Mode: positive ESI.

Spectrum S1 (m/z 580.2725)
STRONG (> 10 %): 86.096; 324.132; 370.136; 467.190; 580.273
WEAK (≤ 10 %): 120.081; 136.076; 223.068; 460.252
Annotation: Ion C28H39N5NaO7+, likely [M+Na]+ of C28H39N5O7; structure open. Likely class: Polypeptides. tR 3.0 min.
Possible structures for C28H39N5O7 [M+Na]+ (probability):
CCC(C)C(NC(=O)C1CCCN1C(=O)C(Cc1ccccc1)NC(=O)C(C)NC(=O)C1CCC(=O)N1)C(=O)O (in silico) 10%
CC(C)CC(NC(=O)C1CCCN1C(=O)C(Cc1ccccc1)NC(=O)C(C)NC(=O)C1CCC(=O)N1)C(=O)O (in silico) 3%
none of these 87%
Peak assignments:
580.273: C28H39N5NaO7+ precursor
467.190: C22H28N4NaO6+ (C6H11NO lost)
460.252: C21H35N5NaO5+ (C7H4O2 lost)
324.132: C16H19N3NaO3+
223.068: C8H12N2NaO4+
136.076: C8H10NO+
120.081: C8H10N+
86.096: C5H12N+

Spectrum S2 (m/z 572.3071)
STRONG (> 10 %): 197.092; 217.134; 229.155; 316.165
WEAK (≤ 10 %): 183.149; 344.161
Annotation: Ion C29H42N5O7+, likely [M+H]+ of C29H41N5O7; structure open. tR 3.0 min.
Peak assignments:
344.161: C18H22N3O4+
316.165: C17H22N3O3+
229.155: C11H21N2O3+
217.134: C13H17N2O+
197.092: C9H13N2O3+
183.149: C10H19N2O+

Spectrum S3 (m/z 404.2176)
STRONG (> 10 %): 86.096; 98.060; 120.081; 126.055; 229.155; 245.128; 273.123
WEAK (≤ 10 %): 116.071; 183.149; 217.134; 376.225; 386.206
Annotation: Ion C21H30N3O5+, likely [M+H]+ of C21H29N3O5; structure open. tR 3.0 min.
Possible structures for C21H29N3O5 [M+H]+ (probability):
CCC(C)C(NC(=O)C1CCCN1C(=O)C(Cc1ccccc1)NC=O)C(=O)O (in silico) 12%
CC(C)CC(NC(=O)C1CCCN1C(=O)C(Cc1ccccc1)NC=O)C(=O)O (in silico) 8%
none of these 80%
Peak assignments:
386.206: C21H28N3O4+ (H2O lost)
273.123: C15H17N2O3+ (C6H13NO2 lost)
245.128: C14H17N2O2+ (C7H13NO3 lost)
229.155: C11H21N2O3+ (C10H9NO2 lost)
217.134: C13H17N2O+ (C8H13NO4 lost)
183.149: C10H19N2O+
126.055: C6H8NO2+
120.081: C8H10N+
116.071: C5H10NO2+
98.060: C5H8NO+
86.096: C5H12N+

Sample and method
Organism or sample type: Homo sapiens
Acquired on: Q Exactive
Study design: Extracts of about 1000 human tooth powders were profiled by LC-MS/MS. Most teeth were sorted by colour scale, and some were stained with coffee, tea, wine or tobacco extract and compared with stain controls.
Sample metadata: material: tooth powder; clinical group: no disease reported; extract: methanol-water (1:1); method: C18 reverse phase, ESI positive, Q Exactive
Dataset: phase2 1000 teeth
Keywords: Teeth, Stains
